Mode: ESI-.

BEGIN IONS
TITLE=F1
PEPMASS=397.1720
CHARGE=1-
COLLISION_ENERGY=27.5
59.0139 53 C2H3O2-
71.0139 27 C3H3O2-
73.0295 29 C3H5O2-
85.0294 11 C4H5O2-
89.0244 13 C3H5O3-
101.0246 19 C4H5O3-
101.0609 100 C5H9O2-
113.0247 7 C5H5O3-
115.0766 94 C6H11O2-
118.9808 11
119.0349 4
133.0509 9 C5H9O4-
143.0716 14 C7H11O3-
151.0615 15 C5H11O5-
161.0453 5 C6H9O5-
175.0613 6 C7H11O5-
203.0927 10 C9H15O5-
295.1037 21 C11H19O9-
END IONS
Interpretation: The ion is C16H29O11-. Likely class: Saccharolipids. Confidence 1.00.

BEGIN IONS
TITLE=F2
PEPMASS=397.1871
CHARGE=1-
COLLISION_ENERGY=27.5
71.0502 5 C4H7O-
73.0296 10 C3H5O2-
75.0088 4 C2H3O3-
101.0244 3 C4H5O3-
124.0165 2 C6H4O3-•
125.0974 11 C8H13O-
135.0817 3 C9H11O-
205.1236 4 C13H17O2-
207.1390 5 C13H19O2-
235.1342 3 C14H19O3-
261.1861 3 C17H25O2-
289.1807 6 C18H25O3-
309.2073 20 C18H29O4- (C2O4 lost)
310.2116 2
335.1854 3
353.1967 11 C19H29O6- (CO2 lost)
379.1763 4 C20H27O7- (H2O lost)
397.1869 100 C20H29O8- precursor
END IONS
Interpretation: Likely formula C20H30O8 ([M-H]-, ion C20H29O8-). Confidence 0.99.

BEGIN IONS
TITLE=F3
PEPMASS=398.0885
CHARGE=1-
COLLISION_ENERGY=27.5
106.0300 11 C6H4NO-
110.0010 5
130.0300 21
146.0249 14
150.0200 15 C7H4NO3-
171.0456 9 C11H7O2-
174.0198 37
187.0279 7
200.0351 6 C11H6NO3-
236.0719 16 C15H10NO2-
250.0870 8 C16H12NO2-
269.0457 11 C15H9O5-
270.0526 6
270.0775 5 C15H12NO4-
278.0824 100 C17H12NO3-
279.0858 10
322.0724 43 C18H12NO5- (C2H4O3 lost)
354.0987 44 C19H16NO6- (CO2 lost)
END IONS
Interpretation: Likely formula C20H17NO8 ([M-H]-, ion C20H16NO8-). Confidence 0.99.

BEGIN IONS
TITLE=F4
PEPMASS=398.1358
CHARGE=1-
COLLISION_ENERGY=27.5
65.0033 16 C4HO-
82.0060 9
96.9932 5 C4HO3-
110.0011 58
136.9882 16
137.9960 19
164.9830 35
165.9908 49
241.0507 10 C14H9O4-
242.0583 4
243.0662 5 C14H11O4-
269.0455 100 C15H9O5-
270.0529 59 C13H8N3O4-
271.0609 20 C15H11O5-
338.1036 9 C19H16NO5- (CH4N2O lost)
398.1357 20 C20H20N3O6- precursor
END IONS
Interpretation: Likely formula C20H21N3O6 ([M-H]-, ion C20H20N3O6-). Confidence 0.96.

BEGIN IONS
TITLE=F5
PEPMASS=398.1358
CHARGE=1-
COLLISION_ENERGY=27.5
65.0033 13 C4HO-
82.0060 6
96.9930 3
110.0011 42
123.0092 4
136.9884 10
137.9962 14
164.9830 28
165.9909 39
213.0561 3
241.0509 7 C14H9O4-
242.0581 4
243.0659 4 C14H11O4-
269.0457 100 C15H9O5-
270.0530 56 C13H8N3O4-
271.0608 18 C15H11O5-
338.1038 11 C19H16NO5- (CH4N2O lost)
398.1356 19 C20H20N3O6- precursor
END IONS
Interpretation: Likely formula C20H21N3O6 ([M-H]-, ion C20H20N3O6-). Confidence 0.96.

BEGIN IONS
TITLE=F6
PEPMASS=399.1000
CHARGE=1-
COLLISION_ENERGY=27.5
59.0139 3
78.9591 100 O3P-
96.9697 27 H2O4P-
357.0894 14 C11H22N2O7PS- (C2H2O lost)
399.0981 23 C13H24N2O8PS- precursor
END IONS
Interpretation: Likely formula C13H25N2O8PS ([M-H]-, ion C13H24N2O8PS-). Likely class: Carboxylic acids and derivatives. Confidence 0.98.
Structure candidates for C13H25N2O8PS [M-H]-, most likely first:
  S-acetylphosphopantotheine, CC(=O)SCCNC(=O)CCNC(=O)C(O)C(C)(C)COP(=O)(O)O 0.45
  something else 0.55

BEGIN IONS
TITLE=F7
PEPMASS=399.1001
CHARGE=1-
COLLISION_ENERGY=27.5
59.0139 5 C2H3O2-
78.9591 100 O3P-
96.9698 28 H2O4P-
135.0454 5 C8H7O2-
357.0891 17 C11H22N2O7PS- (C2H2O lost)
399.0991 27 C13H24N2O8PS- precursor
END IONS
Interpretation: Likely formula C13H25N2O8PS ([M-H]-, ion C13H24N2O8PS-). Likely class: Carboxylic acids and derivatives. Confidence 0.98.
Structure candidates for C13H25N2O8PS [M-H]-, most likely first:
  S-acetylphosphopantotheine, CC(=O)SCCNC(=O)CCNC(=O)C(O)C(C)(C)COP(=O)(O)O 0.45
  something else 0.55

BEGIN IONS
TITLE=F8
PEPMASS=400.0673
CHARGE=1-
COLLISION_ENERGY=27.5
59.0139 42 C2H3O2-
71.0138 30 C3H3O2-
101.0247 28 C4H5O3-
109.0297 33 C6H5O2-
119.0141 27
134.0250 24 C7H4NO2-
135.0454 57 C8H7O2-
151.0407 28 C8H7O3-
158.0376 26 C10H6O2-•
159.0453 43 C10H7O2-
161.0245 73 C9H5O3-
162.0196 87
163.0040 21
177.0195 33 C9H5O4-
194.0459 49 C9H8NO4-
206.0092 20
368.0405 28 C18H10NO8- (CH4O lost)
400.0665 100 C19H14NO9- precursor
END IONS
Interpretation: The ion is C19H14NO9-. Confidence 0.99.

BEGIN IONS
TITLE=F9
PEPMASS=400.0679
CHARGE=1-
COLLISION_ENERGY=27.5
59.0139 15 C2H3O2-
71.0138 16 C3H3O2-
119.0140 22
134.0249 22 C7H4NO2-
135.0453 30 C8H7O2-
158.0374 24 C10H6O2-•
159.0453 45 C10H7O2-
161.0246 68 C9H5O3-
162.0196 100
163.0038 17
196.0247 15 C8H6NO5-
206.0098 19
238.0359 14 C10H8NO6-
269.1035 17
324.0514 21 C17H10NO6- (C2H4O3 lost)
340.0474 14 C17H10NO7- (C2H4O2 lost)
368.0415 39 C18H10NO8- (CH4O lost)
400.0677 61 C19H14NO9- precursor
END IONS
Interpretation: The ion is C19H14NO9-. Confidence 0.99.

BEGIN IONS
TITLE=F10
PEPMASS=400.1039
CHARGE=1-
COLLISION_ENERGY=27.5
68.9983 92 C3HO2-
99.0089 28 C4H3O3-
101.0246 96 C4H5O3-
165.0068 22
181.0508 26 C9H9O4-
268.0618 42 C15H10NO4-
269.0704 21 C15H11NO4-•
270.0769 50 C15H12NO4-
273.0773 29 C15H13O5-
282.0777 42 C16H12NO4-
295.0985 25 C18H15O4-
310.0725 100 C17H12NO5- (C3H6O3 lost)
322.0728 21 C18H12NO5- (C2H6O3 lost)
328.0835 51 C17H14NO6- (C3H4O2 lost)
354.0985 57 C19H16NO6- (CH2O2 lost)
356.0773 21 C18H14NO7- (C2H4O lost)
382.0938 37 C20H16NO7- (H2O lost)
400.1042 56 C20H18NO8- precursor
END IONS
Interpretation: The ion is C20H18NO8-. Confidence 0.99.

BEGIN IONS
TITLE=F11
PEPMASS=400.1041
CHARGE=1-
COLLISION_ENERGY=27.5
81.0346 9 C5H5O-
109.0297 9 C6H5O2-
121.0297 15 C7H5O2-
124.0407 27 C6H6NO2-
133.0296 9 C8H5O2-
145.0660 9 C10H9O-
149.0248 13 C8H5O3-
152.0354 14 C7H6NO3-
171.0459 7 C11H7O2-
176.0351 11 C9H6NO3-
202.0148 10
253.0874 11 C16H13O3-
270.0767 14 C15H12NO4-
296.0928 26 C17H14NO4-
306.0758 8 C15H14O7-•
324.0881 42 C18H14NO5- (C2H4O3 lost)
368.0769 10 C19H14NO7- (CH4O lost)
400.1035 100 C20H18NO8- precursor
END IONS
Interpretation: The ion is C20H18NO8-. Confidence 0.99.

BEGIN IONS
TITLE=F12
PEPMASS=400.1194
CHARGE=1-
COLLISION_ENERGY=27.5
69.0602 2
98.0248 3 C4H4NO2-
141.0713 2 C11H9-
158.0613 7 C10H8NO-
165.0070 7
171.0452 2 C11H7O2-
184.0771 4 C12H10NO-
185.0614 5 C12H9O2-
186.0562 35 C11H8NO2-
187.0601 2
200.0723 2 C12H10NO2-
228.0669 16 C13H10NO3-
268.0614 5 C15H10NO4-
269.0692 5 C15H11NO4-•
270.0768 4 C15H12NO4-
296.0566 6 C16H10NO5-
358.1101 2 C22H16NO4- (C2H2O lost)
400.1192 100 C24H18NO5- precursor
END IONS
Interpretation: Likely formula C24H19NO5 ([M-H]-, ion C24H18NO5-). Confidence 0.99.

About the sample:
Organism listed for the study: Scutellaria barbata
Instrument: Q Exactive
Data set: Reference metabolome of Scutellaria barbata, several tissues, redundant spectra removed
